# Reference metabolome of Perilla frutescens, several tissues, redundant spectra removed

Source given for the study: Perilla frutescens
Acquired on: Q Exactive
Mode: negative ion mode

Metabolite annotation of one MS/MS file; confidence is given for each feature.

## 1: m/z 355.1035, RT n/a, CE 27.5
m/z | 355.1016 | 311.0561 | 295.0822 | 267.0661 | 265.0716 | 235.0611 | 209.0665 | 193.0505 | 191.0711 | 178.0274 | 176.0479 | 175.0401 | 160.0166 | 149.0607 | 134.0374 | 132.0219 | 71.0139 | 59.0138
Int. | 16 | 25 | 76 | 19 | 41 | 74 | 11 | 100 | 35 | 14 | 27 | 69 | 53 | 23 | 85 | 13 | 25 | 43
label | C16H19O9- (precursor) | - | C14H15O7- | - | C13H13O6- | C12H11O5- | C7H13O7- | C10H9O4- | C11H11O3- | C9H6O4-• | C10H8O3-• | C10H7O3- | - | C9H9O2- | C8H6O2-• | - | C3H3O2- | C2H3O2-
Annotation?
The ion is C16H19O9-. Class: Cinnamic acids and derivatives. Estimated probability 1.00.

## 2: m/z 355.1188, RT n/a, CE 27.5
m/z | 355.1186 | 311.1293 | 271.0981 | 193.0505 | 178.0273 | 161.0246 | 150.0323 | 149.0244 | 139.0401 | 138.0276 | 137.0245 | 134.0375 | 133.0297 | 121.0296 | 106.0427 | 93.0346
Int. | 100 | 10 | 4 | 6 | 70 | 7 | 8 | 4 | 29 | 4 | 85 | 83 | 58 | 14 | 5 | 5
label | C20H19O6- (precursor) | C19H19O4- | C16H15O4- | C10H9O4- | C9H6O4-• | C9H5O3- | - | C8H5O3- | C7H7O3- | - | C7H5O3- | C8H6O2-• | C8H5O2- | C7H5O2- | - | C6H5O-
What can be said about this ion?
Ion C20H19O6-, likely [M-H]- of C20H20O6; structure open. Estimated probability 0.99.
Ranked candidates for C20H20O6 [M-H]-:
COc1ccc(C=CCOC(=O)C=Cc2ccc(O)c(O)c2)cc1OC (in silico) 0.13
COc1cc(C=CCOC(=O)C=Cc2ccc(O)c(OC)c2)ccc1O 0.12
COc1ccc(C=CCOC(=O)C=Cc2ccc(OC)c(O)c2)cc1O 0.07
something else 0.68

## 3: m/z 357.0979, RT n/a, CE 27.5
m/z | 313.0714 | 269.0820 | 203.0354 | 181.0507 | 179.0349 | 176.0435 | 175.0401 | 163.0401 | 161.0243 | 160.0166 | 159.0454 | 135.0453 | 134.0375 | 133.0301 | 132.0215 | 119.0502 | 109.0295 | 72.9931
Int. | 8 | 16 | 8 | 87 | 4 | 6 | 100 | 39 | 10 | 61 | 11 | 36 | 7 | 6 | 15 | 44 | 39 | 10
label | - | C16H13O4- | C11H7O4- | C9H9O4- | C9H7O4- | - | C10H7O3- | C9H7O3- | C9H5O3- | - | C10H7O2- | C8H7O2- | - | C8H5O2- | - | C8H7O- | C6H5O2- | C2HO3-
Best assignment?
The ion is C19H17O7-. Class: Cinnamic acids and derivatives. Estimated probability 1.00.

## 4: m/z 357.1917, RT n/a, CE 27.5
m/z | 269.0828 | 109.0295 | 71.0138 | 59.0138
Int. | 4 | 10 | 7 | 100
label | - | C6H5O2- | C3H3O2- | C2H3O2-
What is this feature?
Ion C18H29O7-, likely [M-H]- of C18H30O7; structure open. Estimated probability 0.95.

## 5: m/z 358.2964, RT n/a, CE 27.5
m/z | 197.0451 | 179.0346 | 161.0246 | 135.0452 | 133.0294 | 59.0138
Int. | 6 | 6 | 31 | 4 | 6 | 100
label | - | - | - | C8H7O2- | - | C2H3O2-
Identity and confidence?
The ion is C20H40NO4-. Estimated probability 0.96.

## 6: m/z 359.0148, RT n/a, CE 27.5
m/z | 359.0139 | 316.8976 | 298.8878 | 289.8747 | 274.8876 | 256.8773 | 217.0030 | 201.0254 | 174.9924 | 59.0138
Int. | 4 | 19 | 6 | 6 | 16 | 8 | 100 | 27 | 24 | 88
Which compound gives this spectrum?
Unknown.

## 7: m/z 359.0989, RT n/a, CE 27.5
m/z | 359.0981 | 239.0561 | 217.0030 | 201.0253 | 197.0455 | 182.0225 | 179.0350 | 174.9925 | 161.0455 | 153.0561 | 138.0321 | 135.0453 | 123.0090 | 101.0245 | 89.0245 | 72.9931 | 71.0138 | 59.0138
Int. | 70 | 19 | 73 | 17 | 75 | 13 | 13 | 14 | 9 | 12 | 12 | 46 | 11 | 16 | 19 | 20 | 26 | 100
label | C15H19O10- (precursor) | C11H11O6- | - | C4H9O9- | C9H9O5- | C8H6O5-• | C9H7O4- | - | C6H9O5- | C8H9O3- | C7H6O3-• | C8H7O2- | - | C4H5O3- | C3H5O3- | C2HO3- | C3H3O2- | C2H3O2-
Best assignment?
Ion C15H19O10-, likely [M-H]- of C15H20O10; structure open. Estimated probability 0.98.

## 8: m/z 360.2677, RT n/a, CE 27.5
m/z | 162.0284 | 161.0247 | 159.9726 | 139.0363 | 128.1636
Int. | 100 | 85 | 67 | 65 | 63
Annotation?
No confident match or formula.

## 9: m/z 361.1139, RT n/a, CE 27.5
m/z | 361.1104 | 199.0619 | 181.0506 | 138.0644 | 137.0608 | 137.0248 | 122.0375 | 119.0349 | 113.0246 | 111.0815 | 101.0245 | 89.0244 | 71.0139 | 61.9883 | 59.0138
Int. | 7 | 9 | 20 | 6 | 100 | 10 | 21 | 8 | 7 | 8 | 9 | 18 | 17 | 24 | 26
label | - | C9H11O5- | C9H9O4- | - | C8H9O2- | C7H5O3- | C7H6O2-• | C4H7O4- | C5H5O3- | C7H11O- | C4H5O3- | C3H5O3- | C3H3O2- | - | C2H3O2-
What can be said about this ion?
The ion is C15H21O10-. Estimated probability 1.00.

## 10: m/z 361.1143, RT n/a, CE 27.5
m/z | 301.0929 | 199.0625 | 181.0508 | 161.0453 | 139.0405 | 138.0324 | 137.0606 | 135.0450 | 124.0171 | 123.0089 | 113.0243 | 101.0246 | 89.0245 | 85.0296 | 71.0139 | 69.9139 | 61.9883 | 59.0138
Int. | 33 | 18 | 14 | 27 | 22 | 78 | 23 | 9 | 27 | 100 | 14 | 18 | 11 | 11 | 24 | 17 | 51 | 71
label | C13H17O8- | C9H11O5- | C9H9O4- | C6H9O5- | C7H7O3- | C7H6O3-• | C8H9O2- | C8H7O2- | C6H4O3-• | - | C5H5O3- | C4H5O3- | C3H5O3- | C4H5O2- | C3H3O2- | - | - | C2H3O2-
What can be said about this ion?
The ion is C15H21O10-. Class: Organooxygen compounds. Estimated probability 1.00.

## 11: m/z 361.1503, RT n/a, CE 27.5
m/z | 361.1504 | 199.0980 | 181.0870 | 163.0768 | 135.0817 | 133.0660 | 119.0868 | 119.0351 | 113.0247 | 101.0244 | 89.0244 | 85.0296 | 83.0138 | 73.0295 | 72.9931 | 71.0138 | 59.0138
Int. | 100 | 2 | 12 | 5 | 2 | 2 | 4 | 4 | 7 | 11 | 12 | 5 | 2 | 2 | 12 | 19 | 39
label | C16H25O9- (precursor) | C10H15O4- | C10H13O3- | C10H11O2- | C9H11O- | C9H9O- | C9H11- | C4H7O4- | C5H5O3- | C4H5O3- | C3H5O3- | C4H5O2- | C4H3O2- | C3H5O2- | C2HO3- | C3H3O2- | C2H3O2-
What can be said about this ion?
Ion C16H25O9-, likely [M-H]- of C16H26O9; structure open. Estimated probability 0.98.

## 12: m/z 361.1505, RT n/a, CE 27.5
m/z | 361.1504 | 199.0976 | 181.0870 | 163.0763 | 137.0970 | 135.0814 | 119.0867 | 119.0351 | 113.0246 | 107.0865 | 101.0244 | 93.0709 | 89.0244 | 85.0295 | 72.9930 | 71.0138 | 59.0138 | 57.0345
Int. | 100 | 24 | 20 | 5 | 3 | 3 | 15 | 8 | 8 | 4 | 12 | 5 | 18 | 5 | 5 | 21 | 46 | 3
label | C16H25O9- (precursor) | C10H15O4- | C10H13O3- | C10H11O2- | C9H13O- | C9H11O- | C9H11- | C4H7O4- | C5H5O3- | C8H11- | C4H5O3- | C7H9- | C3H5O3- | C4H5O2- | C2HO3- | C3H3O2- | C2H3O2- | C3H5O-
Identity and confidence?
Ion C16H25O9-, likely [M-H]- of C16H26O9; structure open. Estimated probability 0.99.

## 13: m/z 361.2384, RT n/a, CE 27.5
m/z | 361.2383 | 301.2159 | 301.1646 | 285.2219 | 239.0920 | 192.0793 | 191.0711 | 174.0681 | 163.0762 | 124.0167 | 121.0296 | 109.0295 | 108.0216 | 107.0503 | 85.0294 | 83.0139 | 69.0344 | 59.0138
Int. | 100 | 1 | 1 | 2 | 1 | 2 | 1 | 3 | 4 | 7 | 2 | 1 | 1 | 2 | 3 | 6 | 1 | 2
label | C22H33O4- (precursor) | - | - | - | - | C11H12O3-• | C11H11O3- | C11H10O2-• | C10H11O2- | C6H4O3-• | C7H5O2- | C6H5O2- | C6H4O2-• | C7H7O- | C4H5O2- | C4H3O2- | C4H5O- | C2H3O2-
Identity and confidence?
The ion is C22H33O4-. Estimated probability 1.00.

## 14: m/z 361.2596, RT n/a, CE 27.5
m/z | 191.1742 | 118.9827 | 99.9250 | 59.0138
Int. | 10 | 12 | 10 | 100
label | - | - | - | C2H3O2-
Annotation?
The ion is C19H37O6-. Estimated probability 0.98.

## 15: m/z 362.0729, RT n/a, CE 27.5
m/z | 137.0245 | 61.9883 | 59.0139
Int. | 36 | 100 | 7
label | C7H5O3- | - | C2H3O2-
Which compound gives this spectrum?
Level 4: C13H16NO11-.

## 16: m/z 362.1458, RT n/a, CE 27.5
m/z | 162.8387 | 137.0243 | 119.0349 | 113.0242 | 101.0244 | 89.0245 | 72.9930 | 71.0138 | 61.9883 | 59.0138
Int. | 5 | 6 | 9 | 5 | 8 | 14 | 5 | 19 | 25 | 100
label | - | C7H5O3- | C4H7O4- | C5H5O3- | C4H5O3- | C3H5O3- | C2HO3- | C3H3O2- | - | C2H3O2-
What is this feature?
The ion is C15H24NO9-. Estimated probability 0.96.

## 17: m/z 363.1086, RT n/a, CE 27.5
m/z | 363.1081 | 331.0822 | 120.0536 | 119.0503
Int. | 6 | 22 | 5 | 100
label | C18H19O8- (precursor) | C17H15O7- | - | C8H7O-
What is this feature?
Ion C18H19O8-, likely [M-H]- of C18H20O8; structure open. Estimated probability 0.87.

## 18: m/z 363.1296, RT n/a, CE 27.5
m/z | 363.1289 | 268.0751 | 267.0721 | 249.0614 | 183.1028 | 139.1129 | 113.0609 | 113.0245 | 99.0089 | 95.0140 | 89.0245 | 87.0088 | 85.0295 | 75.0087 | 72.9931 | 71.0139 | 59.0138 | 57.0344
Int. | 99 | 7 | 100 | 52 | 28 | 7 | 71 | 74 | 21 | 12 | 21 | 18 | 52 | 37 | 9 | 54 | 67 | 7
label | C15H23O10- (precursor) | - | C9H15O9- | C9H13O8- | C10H15O3- | C9H15O- | C6H9O2- | C5H5O3- | C4H3O3- | C5H3O2- | C3H5O3- | C3H3O3- | C4H5O2- | C2H3O3- | C2HO3- | C3H3O2- | C2H3O2- | C3H5O-
Which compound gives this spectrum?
The ion is C15H23O10-. Estimated probability 1.00.

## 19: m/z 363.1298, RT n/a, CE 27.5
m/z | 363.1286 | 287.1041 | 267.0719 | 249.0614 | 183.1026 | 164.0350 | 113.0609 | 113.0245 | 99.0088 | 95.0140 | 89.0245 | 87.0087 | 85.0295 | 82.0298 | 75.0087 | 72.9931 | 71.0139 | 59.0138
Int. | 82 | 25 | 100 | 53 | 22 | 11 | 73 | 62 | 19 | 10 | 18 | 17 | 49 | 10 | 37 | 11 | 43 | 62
label | C15H23O10- (precursor) | - | C9H15O9- | C9H13O8- | C10H15O3- | - | C6H9O2- | C5H5O3- | C4H3O3- | C5H3O2- | C3H5O3- | C3H3O3- | C4H5O2- | - | C2H3O3- | C2HO3- | C3H3O2- | C2H3O2-
What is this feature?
Ion C15H23O10-, likely [M-H]- of C15H24O10; structure open. Estimated probability 0.98.

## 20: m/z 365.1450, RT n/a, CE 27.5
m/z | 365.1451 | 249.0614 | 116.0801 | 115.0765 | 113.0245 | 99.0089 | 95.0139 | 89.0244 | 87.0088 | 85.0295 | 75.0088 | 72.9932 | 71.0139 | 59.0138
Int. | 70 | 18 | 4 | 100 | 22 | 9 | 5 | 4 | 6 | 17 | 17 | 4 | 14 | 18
label | C15H25O10- (precursor) | C9H13O8- | - | C6H11O2- | C5H5O3- | C4H3O3- | C5H3O2- | C3H5O3- | C3H3O3- | C4H5O2- | C2H3O3- | C2HO3- | C3H3O2- | C2H3O2-
Best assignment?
Ion C15H25O10-, likely [M-H]- of C15H26O10; structure open. Class: Fatty Acyls. Estimated probability 0.99.

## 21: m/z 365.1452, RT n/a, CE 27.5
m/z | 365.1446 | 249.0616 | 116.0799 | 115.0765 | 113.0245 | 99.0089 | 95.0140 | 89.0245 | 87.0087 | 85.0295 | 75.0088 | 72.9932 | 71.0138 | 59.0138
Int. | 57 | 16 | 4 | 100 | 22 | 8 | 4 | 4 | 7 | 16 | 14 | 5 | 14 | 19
label | C15H25O10- (precursor) | C9H13O8- | - | C6H11O2- | C5H5O3- | C4H3O3- | C5H3O2- | C3H5O3- | C3H3O3- | C4H5O2- | C2H3O3- | C2HO3- | C3H3O2- | C2H3O2-
Annotation?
Ion C15H25O10-, likely [M-H]- of C15H26O10; structure open. Class: Fatty Acyls. Estimated probability 0.99.

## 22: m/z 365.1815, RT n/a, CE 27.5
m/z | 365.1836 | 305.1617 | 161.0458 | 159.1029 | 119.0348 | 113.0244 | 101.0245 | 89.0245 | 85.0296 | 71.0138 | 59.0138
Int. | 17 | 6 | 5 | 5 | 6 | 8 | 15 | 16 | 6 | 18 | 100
label | C16H29O9- (precursor) | C14H25O7- | C6H9O5- | C8H15O3- | C4H7O4- | C5H5O3- | C4H5O3- | C3H5O3- | C4H5O2- | C3H3O2- | C2H3O2-
What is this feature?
The ion is C16H29O9-. Class: Fatty Acyls. Estimated probability 1.00.

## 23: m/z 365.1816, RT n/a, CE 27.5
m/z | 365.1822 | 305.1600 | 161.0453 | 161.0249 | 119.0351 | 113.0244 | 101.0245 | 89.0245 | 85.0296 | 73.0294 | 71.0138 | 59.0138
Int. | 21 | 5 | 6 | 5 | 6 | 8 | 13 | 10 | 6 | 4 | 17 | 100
label | C16H29O9- (precursor) | - | C6H9O5- | C9H5O3- | C4H7O4- | C5H5O3- | C4H5O3- | C3H5O3- | C4H5O2- | C3H5O2- | C3H3O2- | C2H3O2-
Which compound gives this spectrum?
The ion is C16H29O9-. Class: Fatty Acyls. Estimated probability 1.00.

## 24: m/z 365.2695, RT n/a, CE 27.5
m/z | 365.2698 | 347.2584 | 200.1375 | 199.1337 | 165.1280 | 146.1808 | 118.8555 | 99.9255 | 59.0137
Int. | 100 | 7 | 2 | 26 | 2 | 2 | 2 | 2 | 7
label | C22H37O4- (precursor) | - | - | C11H19O3- | C11H17O- | - | - | - | C2H3O2-
Best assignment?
The ion is C22H37O4-. Estimated probability 1.00.

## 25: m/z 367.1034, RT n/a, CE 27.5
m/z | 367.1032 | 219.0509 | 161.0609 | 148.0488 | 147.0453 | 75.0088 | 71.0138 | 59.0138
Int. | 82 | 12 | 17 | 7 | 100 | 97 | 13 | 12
label | C17H19O9- (precursor) | C8H11O7- | C10H9O2- | - | C9H7O2- | C2H3O3- | C3H3O2- | C2H3O2-
What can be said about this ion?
Ion C17H19O9-, likely [M-H]- of C17H20O9; structure open. Estimated probability 1.00.

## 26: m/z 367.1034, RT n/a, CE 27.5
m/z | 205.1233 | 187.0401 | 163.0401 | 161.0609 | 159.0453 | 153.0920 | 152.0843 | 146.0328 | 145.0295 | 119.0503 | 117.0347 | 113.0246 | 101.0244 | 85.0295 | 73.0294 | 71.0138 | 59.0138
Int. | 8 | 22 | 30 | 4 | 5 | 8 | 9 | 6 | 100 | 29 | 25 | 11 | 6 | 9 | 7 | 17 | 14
label | C13H17O2- | C11H7O3- | C9H7O3- | C10H9O2- | C10H7O2- | C9H13O2- | - | - | C9H5O2- | C8H7O- | C8H5O- | C5H5O3- | C4H5O3- | C4H5O2- | C3H5O2- | C3H3O2- | C2H3O2-
Identity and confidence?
Ion C17H19O9-, likely [M-H]- of C17H20O9; structure open. Class: Cinnamic acids and derivatives. Estimated probability 0.98.

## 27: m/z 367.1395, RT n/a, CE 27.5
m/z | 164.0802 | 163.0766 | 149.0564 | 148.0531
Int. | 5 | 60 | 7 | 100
label | - | C10H11O2- | - | C9H8O2-•
Which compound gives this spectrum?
Ion C18H23O8-, likely [M-H]- of C18H24O8; structure open. Estimated probability 0.97.

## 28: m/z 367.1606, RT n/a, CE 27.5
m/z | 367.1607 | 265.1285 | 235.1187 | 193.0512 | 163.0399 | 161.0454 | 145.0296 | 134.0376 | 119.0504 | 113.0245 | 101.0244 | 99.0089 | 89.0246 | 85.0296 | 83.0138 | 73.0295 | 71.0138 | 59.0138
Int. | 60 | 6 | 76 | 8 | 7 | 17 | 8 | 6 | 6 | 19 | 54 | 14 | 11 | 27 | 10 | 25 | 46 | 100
label | C15H27O10- (precursor) | - | C10H19O6- | C10H9O4- | C9H7O3- | C6H9O5- | C9H5O2- | - | C8H7O- | C5H5O3- | C4H5O3- | C4H3O3- | C3H5O3- | C4H5O2- | C4H3O2- | C3H5O2- | C3H3O2- | C2H3O2-
Best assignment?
Ion C15H27O10-, likely [M-H]- of C15H28O10; structure open. Estimated probability 0.98.

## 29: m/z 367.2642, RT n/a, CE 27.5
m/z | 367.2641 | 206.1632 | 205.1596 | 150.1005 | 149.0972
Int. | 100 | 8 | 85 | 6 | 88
label | C25H35O2- (precursor) | - | C14H21O- | - | C10H13O-
Which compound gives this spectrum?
Ion C25H35O2-, likely [M-H]- of C25H36O2; structure open. Class: Benzene and substituted derivatives. Estimated probability 1.00.
Ranked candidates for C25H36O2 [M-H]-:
CC(C)(C)CC(C)(C)c1ccc(O)c(Cc2cc(C(C)(C)C)ccc2O)c1 (in silico) 0.18
CC(C)(C)c1cc(Cc2cccc(C(C)(C)C)c2O)c(O)c(C(C)(C)C)c1 0.04
CC(C)(C)c1ccc(O)c(Cc2cc(C(C)(C)C)cc(C(C)(C)C)c2O)c1 (in silico) 0.03
something else 0.75
